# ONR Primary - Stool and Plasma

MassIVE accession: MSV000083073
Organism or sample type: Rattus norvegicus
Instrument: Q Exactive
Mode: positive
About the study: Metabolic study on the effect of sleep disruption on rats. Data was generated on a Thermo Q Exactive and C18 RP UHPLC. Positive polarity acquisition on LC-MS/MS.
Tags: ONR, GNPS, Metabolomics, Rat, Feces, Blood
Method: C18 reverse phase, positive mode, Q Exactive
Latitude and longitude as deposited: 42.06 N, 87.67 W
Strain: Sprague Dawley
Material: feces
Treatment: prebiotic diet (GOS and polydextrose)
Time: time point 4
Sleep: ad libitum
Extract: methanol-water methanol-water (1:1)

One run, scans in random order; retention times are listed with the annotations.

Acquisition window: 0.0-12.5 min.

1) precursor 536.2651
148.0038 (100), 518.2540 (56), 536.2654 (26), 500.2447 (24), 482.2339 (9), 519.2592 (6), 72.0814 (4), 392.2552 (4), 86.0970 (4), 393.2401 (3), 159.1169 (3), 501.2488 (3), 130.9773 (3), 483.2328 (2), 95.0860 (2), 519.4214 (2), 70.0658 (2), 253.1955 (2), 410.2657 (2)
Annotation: Likely formula C26H43NO7S ([M+Na]+, ion C26H43NNaO7S+). Likely class: Steroids and steroid derivatives. It comes off at 3.7 min.
Candidates for C26H43NO7S [M+Na]+, with the chance of each: 7-oxo-taurodeoxycholate, CC(CCC(=O)NCCS(=O)(=O)O)C1CCC2C3C(=O)CC4CC(O)CCC4(C)C3CC(O)C12C 10% | something else 90%
Annotated peaks: 536.2654: precursor | 518.2540: C26H41NNaO6S+ (H2O lost)

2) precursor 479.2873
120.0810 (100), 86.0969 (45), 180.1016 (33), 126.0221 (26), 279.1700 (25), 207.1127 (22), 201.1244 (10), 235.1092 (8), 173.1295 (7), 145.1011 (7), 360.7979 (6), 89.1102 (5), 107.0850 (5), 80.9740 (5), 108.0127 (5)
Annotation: Likely formula C24H38N4O6 ([M+H]+, ion C24H39N4O6+). Likely class: Polypeptides. It comes off at 3.5 min.
Annotated peaks: 279.1700: C15H23N2O3+ | 207.1127: C11H15N2O2+ | 201.1244: C9H17N2O3+ | 180.1016: C10H14NO2+ | 173.1295: C8H17N2O2+ | 145.1011: C11H13+ | 120.0810: C8H10N+ | 107.0850: C8H11+ | 86.0969: C5H12N+

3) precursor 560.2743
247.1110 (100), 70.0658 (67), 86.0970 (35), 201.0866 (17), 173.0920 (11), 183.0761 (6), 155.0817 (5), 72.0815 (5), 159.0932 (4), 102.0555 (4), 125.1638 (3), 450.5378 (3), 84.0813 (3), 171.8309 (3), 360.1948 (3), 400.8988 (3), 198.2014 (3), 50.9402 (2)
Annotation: Likely formula C24H41N5O8S ([M+H]+, ion C24H42N5O8S+). Likely class: Polypeptides. It comes off at 2.8 min.
Candidates for C24H41N5O8S [M+H]+, with the chance of each: CCC(C)C(NC(=O)C(C)NC(=O)C(N)CCC(=O)O)C(=O)N1CCCC1C(=O)NC(CCSC)C(=O)O 18% | CSCCC(NC(=O)C1CCCN1C(=O)C(CC(C)C)NC(=O)C(CCC(=O)O)NC(=O)C(C)N)C(=O)O (in silico) 5% | CCC(C)C(NC(=O)C(CCC(=O)O)NC(=O)C(C)N)C(=O)N1CCCC1C(=O)NC(CCSC)C(=O)O (in silico) 3% | something else 74%
Annotated peaks: 201.0866: C8H13N2O4+ | 183.0761: C8H11N2O3+ | 173.0920: C7H13N2O3+ | 155.0817: C7H11N2O2+ | 86.0970: C5H12N+ | 72.0815: C4H10N+ | 70.0658: C4H8N+

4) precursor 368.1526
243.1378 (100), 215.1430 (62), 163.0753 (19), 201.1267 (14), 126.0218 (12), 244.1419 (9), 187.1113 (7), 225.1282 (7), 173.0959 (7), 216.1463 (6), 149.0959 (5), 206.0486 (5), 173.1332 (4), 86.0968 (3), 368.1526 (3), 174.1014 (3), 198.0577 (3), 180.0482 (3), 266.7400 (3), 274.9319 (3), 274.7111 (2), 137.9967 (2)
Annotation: Ion formula C18H26NO5S+; adduct and structure open. It comes off at 3.3 min.
Annotated peaks: 368.1526: precursor | 243.1378: C16H19O2+ | 225.1282: C16H17O+ | 215.1430: C15H19O+ | 206.0486: C7H12NO4S+ | 201.1267: C14H17O+ | 187.1113: C13H15O+ | 173.0959: C12H13O+ | 163.0753: C10H11O2+ | 149.0959: C10H13O+ | 126.0218: C2H8NO3S+

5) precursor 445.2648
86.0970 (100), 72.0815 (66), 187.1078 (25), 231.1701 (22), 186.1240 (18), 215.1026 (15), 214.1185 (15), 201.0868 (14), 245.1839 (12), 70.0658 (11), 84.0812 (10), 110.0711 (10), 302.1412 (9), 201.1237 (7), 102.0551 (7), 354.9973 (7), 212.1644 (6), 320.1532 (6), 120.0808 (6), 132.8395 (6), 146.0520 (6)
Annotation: Likely formula C20H36N4O7 ([M+H]+, ion C20H37N4O7+). It comes off at 2.7 min.
Annotated peaks: 231.1701: C11H23N2O3+ | 215.1026: C9H15N2O4+ | 214.1185: C9H16N3O3+ | 212.1644: C12H22NO2+ | 201.1237: C9H17N2O3+ | 201.0868: C8H13N2O4+ | 187.1078: C8H15N2O3+ | 186.1240: C8H16N3O2+ | 120.0808: C8H10N+ | 110.0711: C5H8N3+ | 102.0551: C4H8NO2+ | 86.0970: C5H12N+ | 84.0812: C5H10N+ | 72.0815: C4H10N+ | 70.0658: C4H8N+

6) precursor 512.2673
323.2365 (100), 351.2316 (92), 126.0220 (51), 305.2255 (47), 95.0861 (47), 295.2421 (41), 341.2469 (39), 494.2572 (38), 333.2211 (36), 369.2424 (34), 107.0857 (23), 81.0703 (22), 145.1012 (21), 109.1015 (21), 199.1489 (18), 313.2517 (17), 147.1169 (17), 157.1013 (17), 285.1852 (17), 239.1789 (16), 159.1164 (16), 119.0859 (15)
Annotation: Likely formula C26H41NO7S ([M+H]+, ion C26H42NO7S+). It comes off at 3.9 min.
Annotated peaks: 494.2572: C26H40NO6S+ (H2O lost) | 369.2424: C24H33O3+ | 351.2316: C24H31O2+ | 341.2469: C23H33O2+ | 333.2211: C24H29O+ | 323.2365: C23H31O+ | 313.2517: C22H33O+ | 305.2255: C23H29+ | 295.2421: C22H31+ | 285.1852: C19H25O2+ | 239.1789: C18H23+ | 199.1489: C15H19+ | 159.1164: C12H15+ | 157.1013: C12H13+ | 147.1169: C11H15+ | 145.1012: C11H13+ | 126.0220: C2H8NO3S+ | 119.0859: C9H11+ | 109.1015: C8H13+ | 107.0857: C8H11+ | 95.0861: C7H11+ | 81.0703: C6H9+

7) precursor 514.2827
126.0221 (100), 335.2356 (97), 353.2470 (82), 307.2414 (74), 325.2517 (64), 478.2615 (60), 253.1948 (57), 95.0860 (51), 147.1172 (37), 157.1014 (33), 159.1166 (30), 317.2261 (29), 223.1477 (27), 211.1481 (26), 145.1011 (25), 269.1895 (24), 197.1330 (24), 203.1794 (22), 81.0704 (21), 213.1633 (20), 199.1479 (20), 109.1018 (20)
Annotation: Likely formula C26H43NO7S ([M+H]+, ion C26H44NO7S+). Likely class: Steroids and steroid derivatives. It comes off at 3.9 min.
Candidates for C26H43NO7S [M+H]+, with the chance of each: CC(=CCC(=O)NCCS(=O)(=O)O)C1CCC2C3C(O)C(O)C4CC(O)CCC4(C)C3CCC12C (in silico) 20% | CC(C=CC(=O)NCCS(=O)(=O)O)C1CCC2C3C(O)CC4CC(O)CCC4(C)C3CC(O)C12C (in silico) 3% | something else 77%
Annotated peaks: 478.2615: C26H40NO5S+ (2 H2O lost) | 353.2470: C24H33O2+ | 325.2517: C23H33O+ | 317.2261: C24H29+ | 307.2414: C23H31+ | 269.1895: C19H25O+ | 253.1948: C19H25+ | 223.1477: C17H19+ | 213.1633: C16H21+ | 211.1481: C16H19+ | 203.1794: C15H23+ | 199.1479: C15H19+ | 197.1330: C15H17+ | 159.1166: C12H15+ | 157.1014: C12H13+ | 147.1172: C11H15+ | 145.1011: C11H13+ | 126.0221: C2H8NO3S+ | 109.1018: C8H13+ | 95.0860: C7H11+ | 81.0704: C6H9+

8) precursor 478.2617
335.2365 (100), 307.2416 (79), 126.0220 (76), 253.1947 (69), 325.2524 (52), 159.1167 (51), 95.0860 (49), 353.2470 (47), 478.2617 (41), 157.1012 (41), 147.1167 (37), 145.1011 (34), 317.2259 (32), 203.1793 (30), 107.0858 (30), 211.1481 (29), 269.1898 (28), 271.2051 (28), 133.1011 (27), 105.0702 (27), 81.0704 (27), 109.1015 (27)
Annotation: Ion formula C26H40NO5S+; adduct and structure open. Possibly formed in the source. It comes off at 3.8 min.
Annotated peaks: 478.2617: precursor | 353.2470: C24H33O2+ | 335.2365: C24H31O+ | 325.2524: C23H33O+ | 317.2259: C24H29+ | 307.2416: C23H31+ | 271.2051: C19H27O+ | 269.1898: C19H25O+ | 253.1947: C19H25+ | 211.1481: C16H19+ | 203.1793: C15H23+ | 159.1167: C12H15+ | 157.1012: C12H13+ | 147.1167: C11H15+ | 145.1011: C11H13+ | 133.1011: C10H13+ | 126.0220: C2H8NO3S+ | 109.1015: C8H13+ | 107.0858: C8H11+ | 105.0702: C8H9+ | 95.0860: C7H11+ | 81.0704: C6H9+

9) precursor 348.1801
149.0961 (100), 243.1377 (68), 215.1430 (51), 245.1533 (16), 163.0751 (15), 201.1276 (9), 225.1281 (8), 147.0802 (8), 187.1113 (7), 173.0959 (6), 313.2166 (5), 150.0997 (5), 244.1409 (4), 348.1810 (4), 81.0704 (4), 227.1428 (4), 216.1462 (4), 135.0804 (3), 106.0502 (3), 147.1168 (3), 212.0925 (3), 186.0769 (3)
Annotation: Best ion formula, uncertain: C19H26NO5+. It comes off at 3.6 min.
Annotated peaks: 348.1810: precursor | 245.1533: C16H21O2+ | 243.1377: C16H19O2+ | 225.1281: C16H17O+ | 215.1430: C15H19O+ | 201.1276: C14H17O+ | 187.1113: C13H15O+ | 173.0959: C12H13O+ | 163.0751: C10H11O2+ | 149.0961: C10H13O+ | 147.0802: C10H11O+ | 81.0704: C6H9+

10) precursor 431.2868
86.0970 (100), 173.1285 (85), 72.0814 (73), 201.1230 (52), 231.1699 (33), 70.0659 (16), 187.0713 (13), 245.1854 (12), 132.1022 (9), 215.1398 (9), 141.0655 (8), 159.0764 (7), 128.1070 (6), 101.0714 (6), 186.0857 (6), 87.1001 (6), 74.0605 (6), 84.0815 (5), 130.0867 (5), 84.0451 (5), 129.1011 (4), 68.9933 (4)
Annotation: Likely formula C20H38N4O6 ([M+H]+, ion C20H39N4O6+). It comes off at 2.8 min.
Annotated peaks: 245.1854: C12H25N2O3+ | 231.1699: C11H23N2O3+ | 215.1398: C10H19N2O3+ | 201.1230: C9H17N2O3+ | 187.0713: C7H11N2O4+ | 173.1285: C8H17N2O2+ | 159.0764: C6H11N2O3+ | 141.0655: C6H9N2O2+ | 132.1022: C6H14NO2+ | 130.0867: C6H12NO2+ | 128.1070: C7H14NO+ | 101.0714: C4H9N2O+ | 86.0970: C5H12N+ | 84.0815: C5H10N+ | 84.0451: C4H6NO+ | 74.0605: C3H8NO+ | 72.0814: C4H10N+ | 70.0659: C4H8N+

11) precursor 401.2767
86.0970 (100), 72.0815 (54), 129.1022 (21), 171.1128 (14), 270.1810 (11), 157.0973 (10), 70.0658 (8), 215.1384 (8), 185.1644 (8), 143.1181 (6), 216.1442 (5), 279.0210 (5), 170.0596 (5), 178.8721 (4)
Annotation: Likely formula C19H36N4O5 ([M+H]+, ion C19H37N4O5+). Likely class: Polypeptides. It comes off at 3.0 min.
Annotated peaks: 270.1810: C13H24N3O3+ | 215.1384: C10H19N2O3+ | 185.1644: C10H21N2O+ | 171.1128: C8H15N2O2+ | 170.0596: C11H8NO+ | 157.0973: C7H13N2O2+ | 143.1181: C7H15N2O+ | 129.1022: C6H13N2O+ | 86.0970: C5H12N+ | 72.0815: C4H10N+ | 70.0658: C4H8N+

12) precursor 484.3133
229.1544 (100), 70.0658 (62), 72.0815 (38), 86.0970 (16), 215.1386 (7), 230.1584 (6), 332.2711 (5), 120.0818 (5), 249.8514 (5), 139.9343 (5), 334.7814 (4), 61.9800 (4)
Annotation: Likely formula C23H41N5O6 ([M+H]+, ion C23H42N5O6+). Likely class: Polypeptides. It comes off at 3.0 min.
Annotated peaks: 229.1544: C11H21N2O3+ | 215.1386: C10H19N2O3+ | 120.0818: C8H10N+ | 86.0970: C5H12N+ | 72.0815: C4H10N+ | 70.0658: C4H8N+

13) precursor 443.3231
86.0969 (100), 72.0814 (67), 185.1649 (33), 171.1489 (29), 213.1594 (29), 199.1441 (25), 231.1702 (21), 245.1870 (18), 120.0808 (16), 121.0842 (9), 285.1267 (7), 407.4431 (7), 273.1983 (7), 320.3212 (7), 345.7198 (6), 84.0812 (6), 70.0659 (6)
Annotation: Likely formula C22H42N4O5 ([M+H]+, ion C22H43N4O5+). Likely class: Polypeptides. It comes off at 3.2 min.
Annotated peaks: 245.1870: C12H25N2O3+ | 231.1702: C11H23N2O3+ | 213.1594: C11H21N2O2+ | 199.1441: C10H19N2O2+ | 185.1649: C10H21N2O+ | 171.1489: C9H19N2O+ | 120.0808: C8H10N+ | 86.0969: C5H12N+ | 84.0812: C5H10N+ | 72.0814: C4H10N+ | 70.0659: C4H8N+

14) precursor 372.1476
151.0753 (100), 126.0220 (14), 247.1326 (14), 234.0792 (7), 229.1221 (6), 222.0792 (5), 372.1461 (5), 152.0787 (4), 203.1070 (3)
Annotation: Likely formula C17H25NO6S ([M+H]+, ion C17H26NO6S+). Likely class: Benzopyrans. It comes off at 3.2 min.
Candidates for C17H25NO6S [M+H]+, with the chance of each: Cc1c(O)cc2c(c1C)OC(C)(CCC(=O)NCCS(=O)(=O)O)CC2 (in silico) 20% | something else 80%
Annotated peaks: 372.1461: precursor | 247.1326: C15H19O3+ | 234.0792: C9H16NO4S+ | 229.1221: C15H17O2+ | 222.0792: C8H16NO4S+ | 151.0753: C9H11O2+ | 126.0220: C2H8NO3S+

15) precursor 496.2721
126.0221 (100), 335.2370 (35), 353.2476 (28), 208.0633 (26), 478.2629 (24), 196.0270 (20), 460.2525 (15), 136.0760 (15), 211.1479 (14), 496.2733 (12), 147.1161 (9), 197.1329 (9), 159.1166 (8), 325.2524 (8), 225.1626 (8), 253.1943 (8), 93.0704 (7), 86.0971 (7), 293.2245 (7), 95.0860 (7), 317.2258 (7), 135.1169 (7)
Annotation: Likely formula C26H41NO6S ([M+H]+, ion C26H42NO6S+). Likely class: Steroids and steroid derivatives. It comes off at 3.3 min.
Annotated peaks: 496.2733: precursor | 478.2629: C26H40NO5S+ (H2O lost) | 460.2525: C26H38NO4S+ (2 H2O lost) | 353.2476: C24H33O2+ | 335.2370: C24H31O+ | 325.2524: C23H33O+ | 317.2258: C24H29+ | 253.1943: C19H25+ | 211.1479: C16H19+ | 208.0633: C7H14NO4S+ | 197.1329: C15H17+ | 196.0270: C5H10NO5S+ | 159.1166: C12H15+ | 147.1161: C11H15+ | 136.0760: C8H10NO+ | 135.1169: C10H15+ | 126.0221: C2H8NO3S+ | 95.0860: C7H11+ | 93.0704: C7H9+ | 86.0971: C5H12N+

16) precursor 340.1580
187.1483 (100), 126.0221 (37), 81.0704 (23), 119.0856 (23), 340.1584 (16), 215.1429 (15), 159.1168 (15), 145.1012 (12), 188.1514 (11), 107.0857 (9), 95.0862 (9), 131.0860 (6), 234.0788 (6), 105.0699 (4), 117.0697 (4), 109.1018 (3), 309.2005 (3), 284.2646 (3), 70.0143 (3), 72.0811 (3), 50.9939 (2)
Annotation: Ion formula C17H26NO4S+; adduct and structure open. It comes off at 3.6 min.
Annotated peaks: 340.1584: precursor | 234.0788: C9H16NO4S+ | 215.1429: C15H19O+ | 187.1483: C14H19+ | 159.1168: C12H15+ | 145.1012: C11H13+ | 131.0860: C10H11+ | 126.0221: C2H8NO3S+ | 119.0856: C9H11+ | 107.0857: C8H11+ | 105.0699: C8H9+ | 95.0862: C7H11+ | 81.0704: C6H9+

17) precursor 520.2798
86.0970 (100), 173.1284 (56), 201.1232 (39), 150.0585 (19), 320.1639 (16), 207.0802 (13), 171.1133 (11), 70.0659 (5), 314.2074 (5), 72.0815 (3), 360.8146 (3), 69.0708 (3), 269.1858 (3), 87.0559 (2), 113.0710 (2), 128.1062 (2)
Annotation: Likely formula C22H41N5O7S ([M+H]+, ion C22H42N5O7S+). It comes off at 3.0 min.
Annotated peaks: 320.1639: C13H26N3O4S+ | 314.2074: C15H28N3O4+ | 201.1232: C9H17N2O3+ | 173.1284: C8H17N2O2+ | 171.1133: C8H15N2O2+ | 150.0585: C5H12NO2S+ | 86.0970: C5H12N+ | 70.0659: C4H8N+

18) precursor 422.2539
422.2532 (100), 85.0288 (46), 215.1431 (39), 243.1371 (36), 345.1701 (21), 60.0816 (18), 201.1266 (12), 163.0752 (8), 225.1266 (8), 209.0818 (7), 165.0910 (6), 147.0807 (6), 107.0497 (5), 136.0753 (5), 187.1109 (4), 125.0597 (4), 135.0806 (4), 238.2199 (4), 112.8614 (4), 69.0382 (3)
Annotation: Ion formula C23H36NO6+; adduct and structure open. It comes off at 3.6 min.
Annotated peaks: 422.2532: precursor | 345.1701: C20H25O5+ (C3H11NO lost) | 243.1371: C16H19O2+ | 225.1266: C16H17O+ | 215.1431: C15H19O+ | 209.0818: C11H13O4+ | 201.1266: C14H17O+ | 187.1109: C13H15O+ | 165.0910: C10H13O2+ | 163.0752: C10H11O2+ | 147.0807: C10H11O+ | 136.0753: C8H10NO+ | 135.0806: C9H11O+ | 125.0597: C7H9O2+ | 107.0497: C7H7O+ | 85.0288: C4H5O2+ | 60.0816: C3H10N+

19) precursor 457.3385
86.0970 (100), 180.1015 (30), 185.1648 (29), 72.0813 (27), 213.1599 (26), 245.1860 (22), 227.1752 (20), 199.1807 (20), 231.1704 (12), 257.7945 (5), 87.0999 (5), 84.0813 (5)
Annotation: Likely formula C23H44N4O5 ([M+H]+, ion C23H45N4O5+). It comes off at 3.5 min.
Annotated peaks: 245.1860: C12H25N2O3+ | 231.1704: C11H23N2O3+ | 227.1752: C12H23N2O2+ | 213.1599: C11H21N2O2+ | 199.1807: C11H23N2O+ | 185.1648: C10H21N2O+ | 180.1015: C10H14NO2+ | 86.0970: C5H12N+ | 84.0813: C5H10N+ | 72.0813: C4H10N+

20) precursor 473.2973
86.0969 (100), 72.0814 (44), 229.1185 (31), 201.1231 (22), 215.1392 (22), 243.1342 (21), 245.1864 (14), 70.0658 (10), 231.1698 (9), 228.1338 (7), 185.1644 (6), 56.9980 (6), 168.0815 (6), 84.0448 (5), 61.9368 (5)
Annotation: Ion formula C22H41N4O7+; adduct and structure open. It comes off at 3.0 min.
Annotated peaks: 245.1864: C12H25N2O3+ | 243.1342: C11H19N2O4+ | 231.1698: C11H23N2O3+ | 229.1185: C10H17N2O4+ | 228.1338: C10H18N3O3+ | 215.1392: C10H19N2O3+ | 201.1231: C9H17N2O3+ | 185.1644: C10H21N2O+ | 168.0815: C12H10N+ | 86.0969: C5H12N+ | 84.0448: C4H6NO+ | 72.0814: C4H10N+ | 70.0658: C4H8N+ | 56.9980: C2HO2+

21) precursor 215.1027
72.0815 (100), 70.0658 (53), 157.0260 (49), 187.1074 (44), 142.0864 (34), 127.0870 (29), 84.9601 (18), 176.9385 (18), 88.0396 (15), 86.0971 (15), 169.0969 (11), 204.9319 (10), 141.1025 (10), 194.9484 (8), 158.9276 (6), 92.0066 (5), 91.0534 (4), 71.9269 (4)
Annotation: Ion formula C9H15N2O4+; adduct and structure open. Likely class: Carboxylic acids and derivatives. It comes off at 2.1 min.
Annotated peaks: 187.1074: C8H15N2O3+ (CO lost) | 169.0969: C8H13N2O2+ (CH2O2 lost) | 142.0864: C7H12NO2+ (C2H3NO2 lost) | 141.1025: C7H13N2O+ (C2H2O3 lost) | 127.0870: C6H11N2O+ (C3H4O3 lost) | 91.0534: C7H7+ | 88.0396: C3H6NO2+ | 86.0971: C5H12N+ | 72.0815: C4H10N+ | 70.0658: C4H8N+

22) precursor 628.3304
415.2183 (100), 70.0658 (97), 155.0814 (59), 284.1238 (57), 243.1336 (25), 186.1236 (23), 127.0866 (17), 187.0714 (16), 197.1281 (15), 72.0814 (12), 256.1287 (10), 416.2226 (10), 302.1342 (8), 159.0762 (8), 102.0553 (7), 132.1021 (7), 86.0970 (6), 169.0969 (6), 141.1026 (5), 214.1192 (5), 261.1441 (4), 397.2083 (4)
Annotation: Likely formula C27H45N7O10 ([M+H]+, ion C27H46N7O10+). Likely class: Carboxylic acids and derivatives. It comes off at 2.6 min.
Annotated peaks: 415.2183: C18H31N4O7+ | 302.1342: C12H20N3O6+ | 284.1238: C12H18N3O5+ | 261.1441: C11H21N2O5+ | 256.1287: C11H18N3O4+ | 243.1336: C11H19N2O4+ | 214.1192: C9H16N3O3+ | 197.1281: C10H17N2O2+ | 187.0714: C7H11N2O4+ | 186.1236: C8H16N3O2+ | 169.0969: C8H13N2O2+ | 159.0762: C6H11N2O3+ | 155.0814: C7H11N2O2+ | 141.1026: C7H13N2O+ | 132.1021: C6H14NO2+ | 127.0866: C6H11N2O+ | 102.0553: C4H8NO2+ | 86.0970: C5H12N+ | 72.0814: C4H10N+ | 70.0658: C4H8N+
